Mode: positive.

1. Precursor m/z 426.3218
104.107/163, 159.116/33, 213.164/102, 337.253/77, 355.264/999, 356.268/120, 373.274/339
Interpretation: Ion formula C24H44NO5+; adduct and structure open. Estimated probability 1.00. Retention time: 313 s.
Fragment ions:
  m/z 213.164 C16H21+
  m/z 337.253 C24H33O+ (H11NO4 lost)
  m/z 355.264 C24H35O2+ (H9NO3 lost)
  m/z 373.274 C24H37O3+ (2 H2O + NH3 lost)

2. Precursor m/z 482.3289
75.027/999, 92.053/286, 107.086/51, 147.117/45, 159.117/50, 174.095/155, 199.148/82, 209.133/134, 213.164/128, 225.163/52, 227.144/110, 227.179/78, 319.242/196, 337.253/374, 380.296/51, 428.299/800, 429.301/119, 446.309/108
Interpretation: Ion C27H48NO4S+, likely [M+H]+ of C27H47NO4S; structure open. Class: Steroids and steroid derivatives. Estimated probability 0.97. Retention time: 308 s.
Chance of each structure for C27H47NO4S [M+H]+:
  CSCCNC(=O)CCC(C)C1CCC2C3C(O)CC4CC(O)CCC4(C)C3CC(O)C12C, p=0.45
  CSCCNC(=O)CCC(C)C1CCC2C3C(O)C(O)C4CC(O)CCC4(C)C3CCC12C, p=0.14
  CSCCNC(=O)CCC(C)C1C(O)CC2C3C(O)CC4CC(O)CCC4(C)C3CCC21C (in silico), p=0.03
  something else, p=0.38
Fragment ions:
  m/z 75.027 C3H7S+
  m/z 92.053 C3H10NS+
  m/z 107.086 C8H11+
  m/z 147.117 C11H15+
  m/z 159.117 C12H15+
  m/z 174.095 C8H16NOS+
  m/z 199.148 C15H19+
  m/z 209.133 C16H17+
  m/z 213.164 C16H21+
  m/z 225.163 C17H21+
  m/z 227.144 C16H19O+
  m/z 227.179 C17H23+
  m/z 319.242 C24H31+
  m/z 337.253 C24H33O+
  m/z 380.296 C26H38NO+
  m/z 428.299 C27H42NOS+ (3 H2O lost)
  m/z 446.309 C27H44NO2S+ (2 H2O lost)

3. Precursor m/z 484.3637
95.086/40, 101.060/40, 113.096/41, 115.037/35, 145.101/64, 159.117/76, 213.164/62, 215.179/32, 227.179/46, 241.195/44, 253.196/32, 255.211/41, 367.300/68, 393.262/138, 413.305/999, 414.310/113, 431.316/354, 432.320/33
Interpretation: Level 3: related to the [M+NH4]+ ion of trihydroxycholestanoic acid, CC(CCCC(C)C1CCC2C3C(O)CC4CC(O)CCC4(C)C3CC(O)C12C)C(=O)O, with +O (+15.9949 Da). Likely C27H46O6, observed as [M+NH4]+. Most simply an extra oxygen (hydroxylated or oxidized form), position undetermined. The link is tentative. Retention time: 314 s.
Fragment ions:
  m/z 95.086 C7H11+
  m/z 113.096 C7H13O+
  m/z 145.101 C11H13+
  m/z 159.117 C12H15+
  m/z 213.164 C16H21+
  m/z 215.179 C16H23+
  m/z 227.179 C17H23+
  m/z 241.195 C18H25+
  m/z 253.196 C19H25+
  m/z 255.211 C19H27+
  m/z 413.305 C27H41O3+ (H9NO3 lost)
  m/z 431.316 C27H43O4+ (2 H2O + NH3 lost)

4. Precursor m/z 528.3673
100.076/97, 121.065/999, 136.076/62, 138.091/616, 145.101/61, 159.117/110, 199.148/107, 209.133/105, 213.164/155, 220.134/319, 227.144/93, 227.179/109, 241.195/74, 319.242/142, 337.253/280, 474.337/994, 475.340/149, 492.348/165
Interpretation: Ion C32H50NO5+, likely [M+H]+ of C32H49NO5; structure open. Class: Steroids and steroid derivatives. Estimated probability 0.94. Retention time: 302 s.
Chance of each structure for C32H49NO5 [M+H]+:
  CC(CCC(=O)NCCc1ccc(O)cc1)C1CCC2C3C(O)C(O)C4CC(O)CCC4(C)C3CCC12C (in silico), p=0.21
  something else, p=0.79
Fragment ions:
  m/z 100.076 C5H10NO+
  m/z 121.065 C8H9O+
  m/z 136.076 C8H10NO+
  m/z 138.091 C8H12NO+
  m/z 145.101 C11H13+
  m/z 159.117 C12H15+
  m/z 199.148 C15H19+
  m/z 209.133 C16H17+
  m/z 213.164 C16H21+
  m/z 220.134 C13H18NO2+
  m/z 227.144 C16H19O+
  m/z 227.179 C17H23+
  m/z 241.195 C18H25+
  m/z 319.242 C24H31+
  m/z 337.253 C24H33O+
  m/z 474.337 C32H44NO2+ (3 H2O lost)
  m/z 492.348 C32H46NO3+ (2 H2O lost)

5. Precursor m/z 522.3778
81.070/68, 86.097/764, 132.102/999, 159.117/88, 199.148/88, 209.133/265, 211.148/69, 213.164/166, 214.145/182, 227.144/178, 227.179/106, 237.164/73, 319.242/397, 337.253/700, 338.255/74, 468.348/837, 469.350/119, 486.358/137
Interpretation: [M+H]+ of C30H51NO6: Leucocholic acid, CC(C)CC(NC(=O)CCC(C)C1CCC2C3C(O)CC4CC(O)CCC4(C)C3CC(O)C12C)C(=O)O, or an isomer much like it. Class: Steroids and steroid derivatives. Estimated probability 0.96. Retention time: 313 s.
Chance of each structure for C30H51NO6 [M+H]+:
  Leucocholic acid, CC(C)CC(NC(=O)CCC(C)C1CCC2C3C(O)CC4CC(O)CCC4(C)C3CC(O)C12C)C(=O)O, p=0.08
  Ile-CA, CCC(C)C(NC(=O)CCC(C)C1CCC2C3C(O)CC4CC(O)CCC4(C)C3CC(O)C12C)C(=O)O, p=0.06
  CC(CCC(=O)NCCCCCC(=O)O)C1CCC2C3C(O)CC4CC(O)CCC4(C)C3CC(O)C12C, p=0.06
  CCC(C)C(NC(=O)CCC(C)C1CCC2C3CC(O)C4CC(O)CCC4(C)C3CC(O)C12C)C(=O)O, p=0.03
  COC(=O)C(NC(=O)CCC(C)C1CCC2C3C(O)CC4CC(O)CCC4(C)C3CC(O)C12C)C(C)C, p=0.03
  something else, p=0.74
Fragment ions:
  m/z 81.070 C6H9+
  m/z 86.097 C5H12N+
  m/z 132.102 C6H14NO2+
  m/z 159.117 C12H15+
  m/z 199.148 C15H19+
  m/z 209.133 C16H17+
  m/z 211.148 C16H19+
  m/z 213.164 C16H21+
  m/z 214.145 C11H20NO3+
  m/z 227.144 C16H19O+
  m/z 227.179 C17H23+
  m/z 237.164 C18H21+
  m/z 468.348 C30H46NO3+ (3 H2O lost)
  m/z 486.358 C30H48NO4+ (2 H2O lost)

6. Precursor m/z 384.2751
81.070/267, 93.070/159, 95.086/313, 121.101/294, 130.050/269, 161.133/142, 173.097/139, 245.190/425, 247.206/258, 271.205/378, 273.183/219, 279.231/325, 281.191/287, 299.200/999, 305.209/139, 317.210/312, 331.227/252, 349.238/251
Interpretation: Ion formula C21H38NO5+; adduct and structure open. Estimated probability 1.00. Retention time: 312 s.
Fragment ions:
  m/z 81.070 C6H9+
  m/z 93.070 C7H9+
  m/z 95.086 C7H11+
  m/z 121.101 C9H13+
  m/z 161.133 C12H17+
  m/z 173.097 C12H13O+
  m/z 247.206 C17H27O+
  m/z 271.205 C19H27O+
  m/z 281.191 C20H25O+
  m/z 299.200 C20H27O2+ (CH11NO3 lost)
  m/z 317.210 C20H29O3+ (CH9NO2 lost)
  m/z 331.227 C21H31O3+ (2 H2O + NH3 lost)
  m/z 349.238 C21H33O4+ (H2O + NH3 lost)

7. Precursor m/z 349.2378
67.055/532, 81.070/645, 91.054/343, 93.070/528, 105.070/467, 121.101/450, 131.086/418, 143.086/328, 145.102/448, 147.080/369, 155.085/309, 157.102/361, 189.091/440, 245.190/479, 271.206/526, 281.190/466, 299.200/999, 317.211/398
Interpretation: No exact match. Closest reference: Prostaglandin E2, CCCCCC(O)C=CC1C(O)CC(=O)C1CC=CCCCC(=O)O ([M+H-H2O]+ 335.2217), shifted by +14.0157 (+CH2). Ion formula C21H33O4+. The link is tentative. May be an in-source fragment of scan 6. Retention time: 312 s.
Fragment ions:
  m/z 67.055 C5H7+
  m/z 81.070 C6H9+
  m/z 91.054 C7H7+
  m/z 93.070 C7H9+
  m/z 105.070 C8H9+
  m/z 121.101 C9H13+
  m/z 131.086 C10H11+
  m/z 145.102 C11H13+
  m/z 147.080 C10H11O+
  m/z 157.102 C12H13+
  m/z 245.190 C17H25O+
  m/z 271.206 C19H27O+ (C2H6O3 lost)
  m/z 281.190 C20H25O+ (CH8O3 lost)
  m/z 299.200 C20H27O2+ (CH6O2 lost)
  m/z 317.211 C20H29O3+ (CH4O lost)

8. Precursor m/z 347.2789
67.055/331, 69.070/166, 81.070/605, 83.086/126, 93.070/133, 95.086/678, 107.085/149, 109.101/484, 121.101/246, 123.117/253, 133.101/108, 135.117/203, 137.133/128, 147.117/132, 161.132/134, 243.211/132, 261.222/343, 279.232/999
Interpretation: Ion C19H39O5+, likely [M+H]+ of C19H38O5; structure open. Class: Fatty Acyls. Estimated probability 0.99. Retention time: 304 s.
Chance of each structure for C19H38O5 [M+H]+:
  methyl 9,10,18-trihydroxyoctadecanoate, COC(=O)CCCCCCCC(O)C(O)CCCCCCCCO, p=0.04
  9,18-dihydroxy-10-methoxyoctadecanoic acid, COC(CCCCCCCCO)C(O)CCCCCCCC(=O)O, p=0.04
  10,18-dihydroxy-9-methoxyoctadecanoic acid, COC(CCCCCCCC(=O)O)C(O)CCCCCCCCO, p=0.04
  something else, p=0.88
Fragment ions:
  m/z 67.055 C5H7+
  m/z 69.070 C5H9+
  m/z 81.070 C6H9+
  m/z 83.086 C6H11+
  m/z 93.070 C7H9+
  m/z 95.086 C7H11+
  m/z 107.085 C8H11+
  m/z 109.101 C8H13+
  m/z 121.101 C9H13+
  m/z 123.117 C9H15+
  m/z 133.101 C10H13+
  m/z 135.117 C10H15+
  m/z 137.133 C10H17+
  m/z 147.117 C11H15+
  m/z 161.132 C12H17+
  m/z 243.211 C18H27+
  m/z 261.222 C18H29O+ (CH10O4 lost)
  m/z 279.232 C18H31O2+ (CH8O3 lost)
